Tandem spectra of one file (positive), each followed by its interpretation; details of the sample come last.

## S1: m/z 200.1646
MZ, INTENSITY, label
200.164, 11, precursor
183.138, 16, C11H19O2+
182.117, 12, 
181.158, 10, 
165.127, 18, C11H17O+
163.148, 20, 
154.086, 18, 
147.117, 21, C11H15+
123.117, 10, C9H15+
121.101, 18, C9H13+
119.086, 10, C9H11+
114.128, 10, 
109.101, 9, C8H13+
107.086, 21, C8H11+
105.070, 9, C8H9+
100.076, 9, 
97.102, 24, C7H13+
97.065, 16, C6H9O+
95.086, 78, C7H11+
93.070, 17, C7H9+
91.055, 13, C7H7+
86.060, 10, 
85.065, 30, C5H9O+
84.081, 9, 
83.086, 34, C6H11+
83.050, 11, C5H7O+
81.070, 100, C6H9+
79.055, 15, C6H7+
74.097, 9, 
72.081, 9, 
71.050, 18, C4H7O+
70.066, 14, 
69.070, 50, C5H9+
67.055, 49, C5H7+
57.071, 22, C4H9+
55.055, 46, C4H7+
-> Likely formula C11H18O2 ([M+NH4]+, ion C11H22NO2+). Estimated probability 0.75. Retention 2.5 min.

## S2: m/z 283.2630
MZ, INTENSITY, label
265.252, 20, C18H33O+
247.241, 35, C18H31+
163.148, 19, 
153.127, 14, C10H17O+
152.056, 20, 
151.061, 21, 
149.132, 17, C11H17+
135.117, 31, C10H15+
123.117, 18, C9H15+
121.101, 32, C9H13+
119.086, 14, C9H11+
111.117, 18, C8H15+
110.071, 14, 
109.101, 40, C8H13+
107.086, 42, C8H11+
105.070, 17, C8H9+
97.101, 48, C7H13+
97.065, 34, C6H9O+
96.089, 13, 
95.086, 74, C7H11+
93.070, 38, C7H9+
91.055, 13, C7H7+
89.060, 21, 
86.097, 14, 
85.102, 29, C6H13+
84.081, 22, 
83.086, 71, C6H11+
81.070, 78, C6H9+
79.055, 22, C6H7+
72.081, 21, 
71.086, 54, C5H11+
70.066, 27, 
69.070, 100, C5H9+
67.055, 43, C5H7+
57.071, 88, C4H9+
55.055, 71, C4H7+
-> The ion is best explained as C18H35O2+. Retention 0.9 min.

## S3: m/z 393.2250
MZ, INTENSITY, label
393.224, 100, precursor
376.219, 3, 
375.213, 16, C20H32NaO5+
357.202, 1, 
167.034, 1, C8H7O4+
150.026, 2, 
149.023, 14, C8H5O3+
110.071, 1, 
95.086, 1, 
93.070, 1, C7H9+
91.055, 1, 
81.070, 1, 
79.055, 1, C6H7+
71.086, 2, C5H11+
70.066, 1, 
67.055, 1, 
57.071, 2, C4H9+
-> Likely formula C20H34O6 ([M+Na]+, ion C20H34NaO6+). Estimated probability 0.92. Retention 2.5 min.
Chance of each structure for C20H34O6 [M+Na]+: 6-keto-PGF1a, CCCCCC(O)C=CC1C(O)CC(O)C1CC(=O)CCCCC(=O)O 0.30; 19R-Hydroxy-PGE1, CC(O)CCCC(O)C=CC1C(O)CC(=O)C1CCCCCCC(=O)O 0.08; CC1(O)CC23CC1CCC2C(C)(O)C1CC(O)C(C)(C)C1(O)C(O)C3O 0.07; grayanotoxin III, CC1(O)CC23CC(O)C4(O)C(CC(O)C4(C)C)C(C)(O)C2CCC1C3O 0.05; 19-hydroxyprostaglandin H1, CC(O)CCCC(O)C=CC1C2CC(OO2)C1CCCCCCC(=O)O 0.03; other 0.47

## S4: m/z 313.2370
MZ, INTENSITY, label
296.230, 20, 
295.226, 100, C18H31O3+
278.219, 9, 
277.216, 53, C18H29O2+
189.112, 9, 
169.122, 19, C10H17O2+
163.111, 10, C11H15O+
161.132, 8, C12H17+
151.112, 9, C10H15O+
145.101, 7, C11H13+
141.127, 49, C9H17O+
135.117, 13, C10H15+
133.101, 9, C10H13+
127.112, 9, C8H15O+
125.096, 9, C8H13O+
121.101, 10, C9H13+
119.086, 8, C9H11+
109.101, 18, C8H13+
107.086, 19, C8H11+
105.070, 10, C8H9+
99.081, 28, C6H11O+
97.101, 13, C7H13+
97.065, 8, C6H9O+
95.086, 20, C7H11+
93.070, 25, C7H9+
91.055, 16, C7H7+
83.086, 15, C6H11+
83.050, 11, C5H7O+
81.070, 31, C6H9+
79.055, 18, C6H7+
71.086, 43, C5H11+
71.050, 13, C4H7O+
69.070, 15, C5H9+
67.055, 40, C5H7+
57.071, 10, C4H9+
55.055, 21, C4H7+
-> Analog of FA 18:3;O; mass difference +18.0106, +H2O. That gives C18H33O4+. The link is tentative. Retention 2.7 min.

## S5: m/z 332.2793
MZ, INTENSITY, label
316.054, 4, 
315.195, 2, 
315.049, 14, 
314.269, 3, 
296.257, 4, 
287.055, 2, 
279.231, 3, 
270.052, 3, 
230.046, 1, 
137.046, 2, 
131.085, 2, 
126.091, 2, 
121.101, 2, 
119.086, 2, 
117.070, 2, 
109.101, 3, 
109.065, 1, 
107.086, 2, 
107.049, 2, 
105.070, 2, 
97.102, 2, 
95.086, 6, C7H11+
93.070, 4, 
91.055, 4, 
85.029, 3, 
83.086, 2, 
83.049, 3, 
81.070, 6, C6H9+
79.055, 4, C6H7+
71.086, 2, 
69.070, 3, 
67.055, 8, C5H7+
61.049, 2, 
60.045, 100, C2H6NO+
57.071, 3, 
55.055, 3, 
-> Likely formula C18H37NO4 ([M+H]+, ion C18H38NO4+). Estimated probability 0.90. Retention 2.6 min.

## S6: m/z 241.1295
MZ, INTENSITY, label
241.129, 100, precursor
224.103, 7, C10H14N3O3+
212.103, 2, C9H14N3O3+
198.998, 2, 
198.984, 2, 
197.140, 7, C9H17N4O+
196.096, 2, 
184.013, 6, 
180.113, 4, C9H14N3O+
179.129, 2, C9H15N4+
170.092, 30, C7H12N3O2+
168.113, 5, C8H14N3O+
166.002, 3, 
156.974, 3, 
153.066, 14, C7H9N2O2+
150.102, 5, C8H12N3+
142.948, 3, 
135.055, 2, C7H7N2O+
126.103, 24, C6H12N3+
124.087, 6, C6H10N3+
118.086, 5, 
116.071, 2, 
110.080, 4, 
110.072, 4, C5H8N3+
109.076, 74, C6H9N2+
104.107, 68, 
97.076, 7, C5H9N2+
96.069, 16, 
95.061, 8, C5H7N2+
84.081, 6, 
72.081, 7, 
72.045, 2, C3H6NO+
70.066, 6, 
68.050, 3, C4H6N+
60.081, 2, 
58.066, 8, C3H8N+
-> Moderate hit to Anserine, N(C(=O)CCN)C(Cc1cncn1C)C(=O)O; C10H16N4O3 as [M+H]+. The formula is firmer than the structure. Retention 0.3 min.

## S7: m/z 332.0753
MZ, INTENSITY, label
332.071, 2, 
330.249, 3, 
314.084, 5, 
313.273, 6, 
270.929, 3, 
252.918, 7, 
230.936, 2, 
212.924, 3, 
201.053, 3, 
186.968, 2, 
185.959, 5, 
172.952, 8, 
154.941, 6, 
137.066, 5, 
137.047, 2, 
136.931, 3, 
136.062, 100, C5H6N5+
132.102, 5, 
129.102, 3, 
127.016, 3, 
109.101, 2, 
98.984, 7, H4O4P+
95.086, 5, C7H11+
86.097, 10, C5H12N+
85.102, 3, 
84.081, 8, C5H10N+
84.045, 3, 
83.086, 2, 
81.070, 4, C6H9+
81.034, 19, C5H5O+
72.081, 2, 
71.086, 5, C5H11+
70.066, 7, C4H8N+
69.070, 2, 
67.055, 2, 
57.071, 6, C4H9+
-> Best formula C10H14N5O6P as [M+H]+; not identified further. Retention 0.4 min.

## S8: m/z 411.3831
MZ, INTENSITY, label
404.743, 7, 
231.209, 7, 
173.133, 7, C13H17+
163.148, 9, C12H19+
161.132, 9, C12H17+
149.132, 10, C11H17+
147.117, 15, C11H15+
145.100, 8, 
137.132, 11, C10H17+
135.117, 22, C10H15+
133.101, 38, C10H13+
131.085, 10, C10H11+
125.132, 7, C9H17+
123.117, 15, C9H15+
121.101, 13, C9H13+
119.086, 26, C9H11+
111.117, 15, C8H15+
109.101, 42, C8H13+
107.086, 46, C8H11+
105.070, 31, C8H9+
97.102, 47, C7H13+
95.086, 98, C7H11+
93.070, 35, C7H9+
91.055, 11, C7H7+
86.096, 8, 
85.101, 25, C6H13+
83.086, 54, C6H11+
81.070, 100, C6H9+
79.055, 25, C6H7+
72.081, 7, 
71.086, 38, C5H11+
71.050, 30, C4H7O+
69.070, 71, C5H9+
67.055, 64, C5H7+
57.071, 81, C4H9+
55.055, 44, C4H7+
-> Ion formula C26H51O3+; adduct and structure open. Estimated probability 0.99. Retention 0.2 min.

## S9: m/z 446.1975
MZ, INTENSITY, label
427.291, 6, 
314.206, 9, 
308.091, 12, C10H18N3O6S+
271.060, 13, C7H15N2O7S+
243.134, 3, C11H19N2O4+
234.153, 6, 
233.149, 48, C10H21N2O4+
233.059, 5, 
215.139, 5, C10H19N2O3+
213.159, 16, C11H21N2O2+
201.124, 4, C9H17N2O3+
187.144, 6, C9H19N2O2+
185.165, 24, C10H21N2O+
179.048, 20, C5H11N2O3S+
162.022, 9, C5H8NO3S+
139.112, 15, C9H15O+
132.102, 10, C6H14NO2+
130.050, 7, C5H8NO3+
129.102, 8, 
120.081, 8, 
116.017, 6, C4H6NOS+
110.071, 6, 
104.107, 3, 
102.055, 3, 
87.100, 5, 
86.097, 100, C5H12N+
84.081, 14, C5H10N+
84.045, 15, C4H6NO+
83.050, 6, C5H7O+
76.022, 21, C2H6NS+
74.061, 37, C3H8NO+
72.081, 50, C4H10N+
70.066, 34, C4H8N+
58.996, 4, C2H3S+
56.050, 7, C3H6N+
55.055, 6, C4H7+
-> [M+H]+ of *NC(CCC(=O)NC(CS)C(=O)NCC(=O)O)C(=O)O with * = one 9:1 acyl chain, C19H31N3O7S; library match, given at the level the spectrum supports. Retention 2.3 min.

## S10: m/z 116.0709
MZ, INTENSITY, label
116.071, 21, precursor
114.091, 11, 
114.066, 15, 
114.055, 5, 
114.038, 1, 
97.029, 1, 
96.081, 1, 
87.044, 11, 
86.072, 1, 
79.055, 1, 
74.938, 1, 
73.029, 1, 
72.938, 2, 
72.081, 72, C4H10N+
72.045, 1, 
71.069, 5, 
71.050, 2, C4H7O+
70.066, 100, C4H8N+
69.070, 3, 
69.034, 4, C4H5O+
68.050, 3, C4H6N+
59.074, 2, 
59.050, 8, 
58.066, 2, 
56.966, 1, 
55.055, 9, 
55.019, 1, 
-> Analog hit: beta-Alanine | NCCC(=O)O | [M+H]+ | delta +26.0157 | +C2H2. Ion C5H10NO2+, neutral C5H9NO2. The scaffold is a hypothesis. Retention 1.8 min.

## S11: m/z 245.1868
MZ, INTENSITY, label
245.186, 8, precursor
228.122, 2, 
199.181, 1, C11H23N2O+
187.144, 3, 
187.096, 2, 
146.117, 10, C7H16NO2+
142.032, 1, 
132.102, 3, C6H14NO2+
129.102, 2, C6H13N2O+
124.087, 1, 
120.081, 1, C8H10N+
113.035, 4, 
112.051, 3, 
111.081, 2, 
99.044, 1, 
95.086, 1, 
93.070, 2, 
91.054, 1, 
87.100, 5, 
86.097, 100, C5H12N+
85.029, 14, 
84.081, 5, C5H10N+
84.045, 2, 
81.070, 1, 
79.055, 1, 
74.061, 9, C3H8NO+
72.081, 2, C4H10N+
70.066, 5, C4H8N+
69.070, 4, C5H9+
67.055, 1, 
57.071, 1, 
56.050, 2, 
-> Tentative: H-Leu-Ile-OH (C12H24N2O3, [M+H]+), CCC(C)C(NC(=O)C(N)CC(C)C)C(=O)O, or a close isomer. Retention 2.2 min.

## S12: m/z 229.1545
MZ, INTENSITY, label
229.155, 53, precursor
219.017, 17, 
210.112, 18, 
207.024, 33, 
201.007, 20, 
190.963, 21, 
189.009, 18, 
182.096, 23, 
172.952, 92, 
156.079, 16, 
154.941, 54, 
142.086, 24, C7H12NO2+
136.931, 24, 
116.071, 67, C5H10NO2+
109.101, 16, C8H13+
105.070, 27, C8H9+
98.097, 18, C6H12N+
98.060, 18, C5H8NO+
96.081, 14, C6H10N+
95.086, 16, C7H11+
93.070, 16, C7H9+
91.055, 20, C7H7+
86.097, 93, C5H12N+
85.029, 15, C4H5O2+
84.960, 21, 
84.081, 43, C5H10N+
84.045, 16, C4H6NO+
81.070, 24, C6H9+
72.081, 27, C4H10N+
70.066, 100, C4H8N+
69.070, 30, C5H9+
67.055, 33, C5H7+
60.045, 22, C2H6NO+
57.071, 19, C4H9+
56.965, 31, 
55.055, 17, C4H7+
-> Likely formula C11H20N2O3 ([M+H]+, ion C11H21N2O3+). Estimated probability 0.92. Retention 0.9 min.

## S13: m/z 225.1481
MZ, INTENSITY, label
225.148, 100, precursor
210.125, 4, C12H18O3+•
208.169, 2, 
200.972, 2, 
198.185, 2, 
195.101, 2, C11H15O3+
181.158, 2, C12H21O+
180.174, 12, 
177.091, 2, C11H13O2+
173.132, 2, 
163.148, 5, C12H19+
155.974, 2, 
124.112, 2, 
121.101, 6, C9H13+
111.081, 3, C7H11O+
109.101, 3, C8H13+
109.065, 4, C7H9O+
107.086, 6, C8H11+
100.076, 2, 
97.101, 5, C7H13+
97.065, 4, C6H9O+
95.086, 10, C7H11+
93.070, 6, C7H9+
91.055, 7, C7H7+
86.060, 2, 
85.065, 3, C5H9O+
83.086, 10, C6H11+
83.050, 2, C5H7O+
81.070, 15, C6H9+
79.055, 5, C6H7+
71.086, 2, C5H11+
71.050, 2, C4H7O+
69.070, 8, C5H9+
67.055, 7, C5H7+
57.071, 10, C4H9+
55.055, 8, C4H7+
-> Ion formula C13H21O3+; adduct and structure open. Estimated probability 0.98. Retention 2.8 min.

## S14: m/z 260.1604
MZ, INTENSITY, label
243.133, 45, C11H19N2O4+
242.150, 36, C11H20N3O3+
238.935, 19, 
236.940, 16, 
235.951, 14, 
197.128, 35, C10H17N2O2+
172.952, 10, 
149.023, 8, 
145.101, 8, 
132.102, 30, C6H14NO2+
131.085, 8, C10H11+
129.102, 11, C6H13N2O+
127.050, 15, C5H7N2O2+
119.085, 11, C9H11+
105.070, 16, C8H9+
104.107, 15, C5H14NO+
101.071, 8, C4H9N2O+
98.984, 21, 
98.060, 15, C5H8NO+
95.086, 10, C7H11+
93.070, 13, C7H9+
91.055, 13, C7H7+
86.097, 100, C5H12N+
85.029, 13, C4H5O2+
84.081, 25, C5H10N+
84.045, 92, C4H6NO+
83.061, 30, C4H7N2+
81.070, 11, C6H9+
81.034, 12, C5H5O+
79.055, 10, C6H7+
72.081, 17, C4H10N+
70.066, 13, C4H8N+
69.070, 12, C5H9+
67.055, 12, C5H7+
57.070, 8, C4H9+
56.966, 12, 
-> Likely formula C11H21N3O4 ([M+H]+, ion C11H22N3O4+). Estimated probability 0.97. Retention 0.8 min.

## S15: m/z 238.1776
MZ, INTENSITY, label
238.177, 100, precursor
220.097, 6, 
194.096, 6, 
192.065, 16, 
164.070, 6, 
135.080, 7, 
133.086, 13, 
131.085, 5, 
121.101, 7, C9H13+
120.081, 9, 
119.086, 7, C9H11+
114.055, 6, 
109.101, 9, C8H13+
109.065, 9, C7H9O+
107.086, 11, C8H11+
107.049, 8, 
105.070, 9, C8H9+
97.065, 6, C6H9O+
95.086, 20, C7H11+
95.050, 10, C6H7O+
93.070, 16, C7H9+
91.055, 15, C7H7+
89.060, 30, 
84.045, 7, C4H6NO+
83.086, 8, C6H11+
83.050, 8, C5H7O+
81.070, 21, C6H9+
81.034, 6, C5H5O+
79.055, 15, C6H7+
71.086, 7, C5H11+
71.050, 7, C4H7O+
69.070, 20, C5H9+
67.055, 20, C5H7+
57.071, 7, C4H9+
56.965, 8, 
55.055, 12, C4H7+
-> Ion formula C12H25NNaO2+; adduct and structure open. This ion alone may not settle the call. Estimated probability 0.98. Retention 2.6 min.

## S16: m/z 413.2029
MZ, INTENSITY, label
413.203, 3, precursor
316.995, 1, 
308.875, 2, 
301.140, 2, 
227.102, 7, C10H15N2O4+
214.962, 3, 
199.108, 9, C9H15N2O3+
188.111, 3, 
187.108, 58, C8H15N2O3+
184.073, 1, 
181.097, 1, 
172.952, 4, 
154.942, 4, 
152.056, 5, C4H10NO5+
147.076, 4, 
137.046, 15, 
136.062, 10, 
132.102, 1, 
132.077, 8, C4H10N3O2+
130.086, 1, 
130.050, 4, C5H8NO3+
129.102, 5, C6H13N2O+
120.081, 3, 
112.051, 1, 
110.071, 5, C5H8N3+
104.107, 2, 
102.055, 1, 
97.029, 1, 
90.055, 4, 
86.097, 6, C5H12N+
84.081, 11, C5H10N+
84.045, 8, C4H6NO+
81.034, 2, 
72.081, 2, 
71.069, 4, 
70.066, 100, C4H8N+
-> Likely formula C18H28N4O7 ([M+H]+, ion C18H29N4O7+). Estimated probability 0.97. Retention 0.5 min.
Chance of each structure for C18H28N4O7 [M+H]+: CC(NC(=O)C1CCCN1C(=O)C(CCC(=O)O)NC(=O)C1CCCN1)C(=O)O (in silico) 0.20; other 0.80

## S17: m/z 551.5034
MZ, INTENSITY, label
551.503, 100, precursor
516.487, 6, 
495.263, 8, 
439.891, 6, 
299.987, 5, 
296.189, 5, 
239.236, 14, C16H31O+
123.117, 6, C9H15+
109.101, 14, C8H13+
97.101, 10, C7H13+
95.086, 55, C7H11+
93.070, 5, C7H9+
85.102, 31, C6H13+
83.086, 25, C6H11+
81.070, 45, C6H9+
71.086, 57, C5H11+
69.070, 25, C5H9+
67.055, 22, C5H7+
57.071, 80, C4H9+
55.055, 10, C4H7+
-> Ion formula C35H67O4+; adduct and structure open. Class: Glycerolipids. Estimated probability 1.00. Retention 0.2 min.

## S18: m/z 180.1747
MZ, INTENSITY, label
180.174, 100, precursor
163.148, 14, C12H19+
162.091, 6, 
154.086, 9, 
153.055, 5, 
152.071, 6, 
136.076, 7, 
135.117, 8, C10H15+
135.044, 5, 
125.060, 6, 
124.112, 5, C8H14N+
121.101, 16, C9H13+
120.045, 5, 
119.086, 6, 
110.097, 5, C7H12N+
109.101, 5, C8H13+
108.045, 9, 
107.086, 21, C8H11+
105.070, 7, 
97.101, 8, C7H13+
97.065, 7, 
96.081, 8, C6H10N+
95.086, 20, C7H11+
95.049, 6, 
93.070, 19, C7H9+
91.054, 9, C7H7+
84.081, 6, C5H10N+
83.086, 14, C6H11+
82.066, 5, C5H8N+
81.070, 29, C6H9+
79.055, 19, C6H7+
69.070, 13, C5H9+
67.055, 17, C5H7+
56.965, 9, 
55.055, 17, C4H7+
55.019, 5, 
-> Ion formula C12H22N+; adduct and structure open. Estimated probability 0.93. Retention 2.6 min.

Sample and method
Source: Mus musculus
MS platform: Q Exactive Plus
Run details: health: acute Chagas disease; material: oesophagus; time: 17 days after infection; method: C8 column, positive mode, Q Exactive Plus; strain: C3H/HeJ; treatment: infected, carnitine
Project: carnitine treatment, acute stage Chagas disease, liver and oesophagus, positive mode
